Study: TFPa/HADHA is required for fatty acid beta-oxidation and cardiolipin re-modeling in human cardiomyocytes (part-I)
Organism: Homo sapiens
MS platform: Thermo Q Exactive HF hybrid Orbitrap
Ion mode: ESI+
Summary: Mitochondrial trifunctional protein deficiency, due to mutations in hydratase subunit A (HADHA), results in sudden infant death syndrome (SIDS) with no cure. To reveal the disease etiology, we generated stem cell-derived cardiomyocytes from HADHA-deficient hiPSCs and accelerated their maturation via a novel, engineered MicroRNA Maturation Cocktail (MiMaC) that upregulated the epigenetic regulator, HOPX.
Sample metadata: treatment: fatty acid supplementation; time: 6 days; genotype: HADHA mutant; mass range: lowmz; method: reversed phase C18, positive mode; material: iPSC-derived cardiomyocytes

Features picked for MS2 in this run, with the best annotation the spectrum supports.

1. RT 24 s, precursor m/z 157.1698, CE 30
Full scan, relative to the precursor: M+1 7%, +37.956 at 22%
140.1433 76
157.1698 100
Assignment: C9H21N2+; most likely C9H20N2 as [M+H]+. No structure assigned.
Peak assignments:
m/z 140.1433 C9H18N+ (NH3 lost)
m/z 157.1698 C9H21N2+ precursor
Possible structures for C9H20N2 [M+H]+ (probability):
0.16 4-Amino-2,2,6,6-tetramethylpyridine, CC1(C)CC(N)CC(C)(C)N1
0.84 none of these

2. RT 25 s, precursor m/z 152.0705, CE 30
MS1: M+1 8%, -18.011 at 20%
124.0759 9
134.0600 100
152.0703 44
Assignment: Ion formula C8H10NO2+; adduct and structure open.
Peak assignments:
m/z 124.0759 C7H10NO+ (CO lost)
m/z 134.0600 C8H8NO+ (H2O lost)
m/z 152.0703 C8H10NO2+ precursor

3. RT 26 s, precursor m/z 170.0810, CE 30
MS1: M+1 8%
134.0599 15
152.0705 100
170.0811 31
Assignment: C8H12NO3+; most likely C8H11NO3 as [M+H]+. No structure assigned.
Peak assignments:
m/z 134.0599 C8H8NO+ (2 H2O lost)
m/z 152.0705 C8H10NO2+ (H2O lost)
m/z 170.0811 C8H12NO3+ precursor
Possible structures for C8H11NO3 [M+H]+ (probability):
0.32 pyridoxine, Cc1ncc(CO)c(CO)c1O
0.68 none of these

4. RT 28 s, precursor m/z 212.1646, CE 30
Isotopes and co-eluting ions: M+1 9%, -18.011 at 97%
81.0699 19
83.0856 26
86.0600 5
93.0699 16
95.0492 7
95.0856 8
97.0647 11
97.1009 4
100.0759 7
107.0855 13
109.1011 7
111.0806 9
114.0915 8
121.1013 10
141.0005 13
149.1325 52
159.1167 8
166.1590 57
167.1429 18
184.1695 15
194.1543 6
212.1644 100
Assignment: Ion formula C12H22NO2+; adduct and structure open.
Peak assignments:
m/z 81.0699 C6H9+
m/z 83.0856 C6H11+
m/z 86.0600 C4H8NO+
m/z 93.0699 C7H9+
m/z 95.0492 C6H7O+
m/z 95.0856 C7H11+
m/z 97.0647 C6H9O+
m/z 97.1009 C7H13+
m/z 100.0759 C5H10NO+
m/z 107.0855 C8H11+
m/z 109.1011 C8H13+
m/z 111.0806 C7H11O+
m/z 114.0915 C6H12NO+ (C6H10O lost)
m/z 121.1013 C9H13+ (C3H9NO2 lost)
m/z 149.1325 C11H17+ (CH5NO2 lost)
m/z 159.1167 C12H15+ (2 H2O + NH3 lost)
m/z 166.1590 C11H20N+ (CH2O2 lost)
m/z 167.1429 C11H19O+ (CH3NO lost)
m/z 184.1695 C11H22NO+ (CO lost)
m/z 194.1543 C12H20NO+ (H2O lost)
m/z 212.1644 C12H22NO2+ precursor

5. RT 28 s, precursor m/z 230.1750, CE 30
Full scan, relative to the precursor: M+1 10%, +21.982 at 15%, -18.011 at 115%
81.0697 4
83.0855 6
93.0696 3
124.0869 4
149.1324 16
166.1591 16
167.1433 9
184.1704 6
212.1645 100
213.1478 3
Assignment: C12H24NO3+; most likely C12H23NO3 as [M+H]+. No structure assigned. Class: Fatty Acyls.
Peak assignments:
m/z 83.0855 C6H11+
m/z 149.1324 C11H17+ (CH7NO3 lost)
m/z 166.1591 C11H20N+ (CH2O2 + H2O lost)
m/z 167.1433 C11H19O+ (CH5NO2 lost)
m/z 184.1704 C11H22NO+ (CH2O2 lost)
m/z 212.1645 C12H22NO2+ (H2O lost)
Possible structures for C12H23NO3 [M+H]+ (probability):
0.21 12-amino-12-oxododecanoic acid, NC(=O)CCCCCCCCCCC(=O)O (in silico)
0.79 none of these

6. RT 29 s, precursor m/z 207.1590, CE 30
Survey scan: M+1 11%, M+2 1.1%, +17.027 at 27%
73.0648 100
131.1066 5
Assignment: C10H23O4+; most likely C10H22O4 as [M+H]+. No structure assigned. Class: Organooxygen compounds.
Peak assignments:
m/z 73.0648 C4H9O+
m/z 131.1066 C7H15O2+ (C3H8O2 lost)
Possible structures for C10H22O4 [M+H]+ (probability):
0.44 COCC(C)OCC(C)OCC(C)O
0.04 2-[2-(2-methoxypropoxy)propoxy]propan-1-ol, COC(C)COC(C)COC(C)CO
0.52 none of these

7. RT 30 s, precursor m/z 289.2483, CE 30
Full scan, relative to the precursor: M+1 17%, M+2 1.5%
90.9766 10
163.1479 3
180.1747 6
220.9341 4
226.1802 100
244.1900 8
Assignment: Ion formula probably C15H33N2O3+.
Peak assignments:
m/z 180.1747 C12H22N+
m/z 226.1802 C13H24NO2+ (C2H9NO lost)
m/z 244.1900 C13H26NO3+ (C2H7N lost)

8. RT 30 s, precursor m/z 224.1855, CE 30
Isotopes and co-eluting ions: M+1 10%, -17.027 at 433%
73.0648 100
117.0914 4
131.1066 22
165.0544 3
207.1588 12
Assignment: C10H26NO4+; most likely C10H22O4 as [M+NH4]+. No structure assigned. Class: Organooxygen compounds.
Peak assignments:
m/z 73.0648 C4H9O+
m/z 117.0914 C6H13O2+
m/z 131.1066 C7H15O2+ (C3H11NO2 lost)
m/z 207.1588 C10H23O4+ (NH3 lost)
Possible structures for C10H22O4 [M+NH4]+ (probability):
0.25 COCC(C)OCC(C)OCC(C)O
0.75 none of these

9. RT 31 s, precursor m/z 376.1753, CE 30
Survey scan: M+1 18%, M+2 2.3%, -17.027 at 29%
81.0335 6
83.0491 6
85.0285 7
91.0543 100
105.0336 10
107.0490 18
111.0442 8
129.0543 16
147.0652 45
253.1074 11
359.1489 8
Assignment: C20H26NO6+; most likely C20H22O6 as [M+NH4]+. No structure assigned.
Peak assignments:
m/z 81.0335 C5H5O+
m/z 83.0491 C5H7O+
m/z 85.0285 C4H5O2+
m/z 91.0543 C7H7+
m/z 105.0336 C7H5O+
m/z 107.0490 C7H7O+
m/z 111.0442 C6H7O2+
m/z 129.0543 C6H9O3+
m/z 147.0652 C6H11O4+
m/z 253.1074 C13H17O5+
m/z 359.1489 C20H23O6+ (NH3 lost)
Possible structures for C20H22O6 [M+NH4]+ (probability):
0.13 OCC(O)C1OC(c2ccccc2)OC2COC(c3ccccc3)OC21
0.08 OC1COC(c2ccccc2)OC1C(O)C1COC(c2ccccc2)O1
0.08 OCC1OC(c2ccccc2)OC2C(CO)OC(c3ccccc3)OC12
0.07 OC(C1COC(c2ccccc2)O1)C(O)C1COC(c2ccccc2)O1
0.05 OC1COC(c2ccccc2)OC(C2COC(c3ccccc3)O2)C1O
0.59 none of these

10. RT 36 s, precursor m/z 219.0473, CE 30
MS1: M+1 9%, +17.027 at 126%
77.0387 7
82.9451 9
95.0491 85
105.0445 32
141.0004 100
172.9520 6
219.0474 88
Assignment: C12H11O2S+; most likely C12H10O2S as [M+H]+. No structure assigned. Class: Benzene and substituted derivatives.
Peak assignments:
m/z 77.0387 C6H5+
m/z 95.0491 C6H7O+
m/z 141.0004 C6H5O2S+ (C6H6 lost)
m/z 219.0474 C12H11O2S+ precursor
Possible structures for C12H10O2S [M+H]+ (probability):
0.45 Diphenylsulfone, O=S(=O)(c1ccccc1)c1ccccc1
0.55 none of these

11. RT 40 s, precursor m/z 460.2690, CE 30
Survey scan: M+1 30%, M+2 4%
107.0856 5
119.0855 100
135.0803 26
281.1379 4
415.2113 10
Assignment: Formula only (level 4): ion C26H38NO6+; adduct uncertain.
Peak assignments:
m/z 107.0856 C8H11+
m/z 119.0855 C9H11+
m/z 135.0803 C9H11O+
m/z 281.1379 C15H21O5+
m/z 415.2113 C24H31O6+ (C2H7N lost)

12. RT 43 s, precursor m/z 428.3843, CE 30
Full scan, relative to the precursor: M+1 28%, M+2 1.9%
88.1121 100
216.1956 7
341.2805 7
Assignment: Formula only (level 4): C24H49N3O3, [M+H]+.
Peak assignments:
m/z 88.1121 C5H14N+
m/z 216.1956 C12H26NO2+
m/z 341.2805 C19H37N2O3+ (C5H13N lost)

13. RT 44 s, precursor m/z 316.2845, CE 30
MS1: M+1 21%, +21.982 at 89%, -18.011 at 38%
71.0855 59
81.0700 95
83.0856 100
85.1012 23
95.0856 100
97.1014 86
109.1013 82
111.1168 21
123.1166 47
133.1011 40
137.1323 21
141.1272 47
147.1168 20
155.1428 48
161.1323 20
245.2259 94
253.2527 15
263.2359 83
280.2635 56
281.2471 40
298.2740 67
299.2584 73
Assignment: Ion formula C18H38NO3+; adduct and structure open.
Peak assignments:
m/z 71.0855 C5H11+
m/z 81.0700 C6H9+
m/z 83.0856 C6H11+
m/z 85.1012 C6H13+
m/z 95.0856 C7H11+
m/z 97.1014 C7H13+
m/z 109.1013 C8H13+
m/z 111.1168 C8H15+
m/z 123.1166 C9H15+
m/z 133.1011 C10H13+
m/z 137.1323 C10H17+
m/z 141.1272 C9H17O+
m/z 147.1168 C11H15+
m/z 155.1428 C10H19O+
m/z 161.1323 C12H17+
m/z 245.2259 C18H29+ (H9NO3 lost)
m/z 253.2527 C17H33O+ (CH5NO2 lost)
m/z 263.2359 C18H31O+ (2 H2O + NH3 lost)
m/z 280.2635 C18H34NO+ (2 H2O lost)
m/z 281.2471 C18H33O2+ (H2O + NH3 lost)
m/z 298.2740 C18H36NO2+ (H2O lost)
m/z 299.2584 C18H35O3+ (NH3 lost)

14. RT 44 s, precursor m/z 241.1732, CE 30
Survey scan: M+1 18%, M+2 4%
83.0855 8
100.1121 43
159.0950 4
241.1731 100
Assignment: C13H24N2S, seen as [M+H]+. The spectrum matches N,N'-Dicyclohexylthiourea, C1(NC(=S)NC2CCCCC2)CCCCC1 (MSI level 2).
Peak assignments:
m/z 83.0855 C6H11+ (*C1CCCCC1)
m/z 100.1121 C6H14N+ (*NC1CCCCC1)
m/z 159.0950 C7H15N2S+ (*NC(=S)NC1CCCCC1)
m/z 241.1731 C13H25N2S+ precursor

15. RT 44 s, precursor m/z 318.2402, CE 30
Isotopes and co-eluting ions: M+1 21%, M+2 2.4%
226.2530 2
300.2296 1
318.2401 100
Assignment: Ion formula C18H33NNaO2+; adduct and structure open. This ion alone may not settle the call.
Peak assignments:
m/z 226.2530 C15H32N+ (C3HNaO2 lost)
m/z 300.2296 C18H31NNaO+ (H2O lost)
m/z 318.2401 C18H33NNaO2+ precursor

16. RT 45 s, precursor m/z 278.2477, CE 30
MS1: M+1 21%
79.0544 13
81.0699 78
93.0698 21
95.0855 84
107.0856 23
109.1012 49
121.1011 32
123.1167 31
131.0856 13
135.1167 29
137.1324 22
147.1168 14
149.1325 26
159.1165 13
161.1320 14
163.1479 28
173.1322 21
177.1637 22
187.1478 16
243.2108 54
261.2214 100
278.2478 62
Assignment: Ion formula C18H32NO+; adduct and structure open.
Peak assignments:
m/z 79.0544 C6H7+
m/z 81.0699 C6H9+
m/z 93.0698 C7H9+
m/z 95.0855 C7H11+
m/z 107.0856 C8H11+
m/z 109.1012 C8H13+
m/z 121.1011 C9H13+
m/z 123.1167 C9H15+
m/z 131.0856 C10H11+
m/z 135.1167 C10H15+
m/z 137.1324 C10H17+
m/z 147.1168 C11H15+
m/z 149.1325 C11H17+
m/z 161.1320 C12H17+
m/z 163.1479 C12H19+
m/z 177.1637 C13H21+
m/z 243.2108 C18H27+ (H2O + NH3 lost)
m/z 261.2214 C18H29O+ (NH3 lost)
m/z 278.2478 C18H32NO+ precursor

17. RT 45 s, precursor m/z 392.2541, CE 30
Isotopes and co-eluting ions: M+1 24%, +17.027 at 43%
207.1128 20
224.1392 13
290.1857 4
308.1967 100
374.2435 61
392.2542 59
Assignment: Ion formula C21H34N3O4+; adduct and structure open. Class: Benzene and substituted derivatives.
Peak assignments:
m/z 207.1128 C11H15N2O2+
m/z 224.1392 C11H18N3O2+
m/z 290.1857 C16H24N3O2+
m/z 308.1967 C16H26N3O3+ (C5H8O lost)
m/z 374.2435 C21H32N3O3+ (H2O lost)
m/z 392.2542 C21H34N3O4+ precursor

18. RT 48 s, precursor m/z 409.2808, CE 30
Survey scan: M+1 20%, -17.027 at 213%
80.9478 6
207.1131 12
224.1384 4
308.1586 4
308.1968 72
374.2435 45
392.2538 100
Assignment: Ion formula probably C21H37N4O4+.
Peak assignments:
m/z 207.1131 C11H15N2O2+
m/z 308.1968 C16H26N3O3+
m/z 374.2435 C21H32N3O3+ (H2O + NH3 lost)
m/z 392.2538 C21H34N3O4+ (NH3 lost)

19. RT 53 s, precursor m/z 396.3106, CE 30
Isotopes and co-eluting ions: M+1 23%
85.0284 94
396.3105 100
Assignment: Ion formula C23H42NO4+; adduct and structure open. Class: Fatty Acyls.
Peak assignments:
m/z 85.0284 C4H5O2+
m/z 396.3105 C23H42NO4+ precursor

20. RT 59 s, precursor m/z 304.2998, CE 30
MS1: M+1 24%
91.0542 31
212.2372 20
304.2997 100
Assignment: Ion formula C21H38N+; adduct and structure open. Class: Benzene and substituted derivatives.
Peak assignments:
m/z 91.0542 C7H7+
m/z 212.2372 C14H30N+ (C7H8 lost)
m/z 304.2997 C21H38N+ precursor

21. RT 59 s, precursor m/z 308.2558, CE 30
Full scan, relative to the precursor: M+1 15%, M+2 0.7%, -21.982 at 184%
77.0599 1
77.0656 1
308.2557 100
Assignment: C17H35NNaO2+; most likely C17H35NO2 as [M+Na]+. No structure assigned. Class: Organooxygen compounds. This ion alone may not settle the call.
Peak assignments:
m/z 77.0599 C3H9O2+
m/z 308.2557 C17H35NNaO2+ precursor

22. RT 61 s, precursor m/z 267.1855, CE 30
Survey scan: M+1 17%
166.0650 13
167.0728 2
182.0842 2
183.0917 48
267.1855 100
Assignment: Ion formula C18H23N2+; adduct and structure open.
Peak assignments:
m/z 166.0650 C12H8N+
m/z 183.0917 C12H11N2+ (C6H12 lost)
m/z 267.1855 C18H23N2+ precursor
Possible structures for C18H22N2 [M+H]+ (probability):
0.30 CC(C)CC(C)N=C1C=CC(=Nc2ccccc2)C=C1
0.04 CCC(C)C(C)N=C1C=CC(=Nc2ccccc2)C=C1
0.66 none of these

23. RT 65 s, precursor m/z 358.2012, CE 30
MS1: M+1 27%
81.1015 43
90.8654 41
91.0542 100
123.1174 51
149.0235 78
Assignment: Ion formula C21H28NO4+; adduct and structure open.
Peak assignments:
m/z 91.0542 C7H7+
m/z 123.1174 C9H15+
m/z 149.0235 C8H5O3+

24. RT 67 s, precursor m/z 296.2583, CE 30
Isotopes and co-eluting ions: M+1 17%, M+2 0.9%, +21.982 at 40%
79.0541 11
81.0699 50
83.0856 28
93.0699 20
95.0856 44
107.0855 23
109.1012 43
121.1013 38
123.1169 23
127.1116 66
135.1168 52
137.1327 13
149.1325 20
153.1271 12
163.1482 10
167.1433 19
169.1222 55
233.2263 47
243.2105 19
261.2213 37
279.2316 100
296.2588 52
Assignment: Ion formula C18H34NO2+; adduct and structure open.
Peak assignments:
m/z 79.0541 C6H7+
m/z 81.0699 C6H9+
m/z 83.0856 C6H11+
m/z 93.0699 C7H9+
m/z 95.0856 C7H11+
m/z 107.0855 C8H11+
m/z 109.1012 C8H13+
m/z 121.1013 C9H13+
m/z 123.1169 C9H15+
m/z 127.1116 C8H15O+
m/z 135.1168 C10H15+
m/z 137.1327 C10H17+
m/z 149.1325 C11H17+
m/z 153.1271 C10H17O+
m/z 163.1482 C12H19+
m/z 167.1433 C11H19O+
m/z 169.1222 C10H17O2+
m/z 233.2263 C17H29+ (CH5NO2 lost)
m/z 243.2105 C18H27+ (2 H2O + NH3 lost)
m/z 261.2213 C18H29O+ (H2O + NH3 lost)
m/z 279.2316 C18H31O2+ (NH3 lost)
m/z 296.2588 C18H34NO2+ precursor

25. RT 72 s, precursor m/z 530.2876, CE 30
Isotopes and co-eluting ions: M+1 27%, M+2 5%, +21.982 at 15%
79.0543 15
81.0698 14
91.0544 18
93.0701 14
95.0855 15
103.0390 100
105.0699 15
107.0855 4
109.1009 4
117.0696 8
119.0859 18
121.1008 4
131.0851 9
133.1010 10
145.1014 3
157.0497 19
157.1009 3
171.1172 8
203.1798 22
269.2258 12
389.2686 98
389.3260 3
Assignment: Ion formula C26H45NO8P+; adduct and structure open. Class: Glycerophospholipids.
Peak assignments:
m/z 79.0543 C6H7+
m/z 81.0698 C6H9+
m/z 91.0544 C7H7+
m/z 93.0701 C7H9+
m/z 95.0855 C7H11+
m/z 103.0390 C4H7O3+
m/z 105.0699 C8H9+
m/z 107.0855 C8H11+
m/z 117.0696 C9H9+
m/z 119.0859 C9H11+
m/z 121.1008 C9H13+
m/z 131.0851 C10H11+
m/z 133.1010 C10H13+
m/z 157.0497 C7H9O4+
m/z 171.1172 C13H15+
m/z 203.1798 C15H23+
m/z 269.2258 C20H29+
m/z 389.2686 C24H37O4+
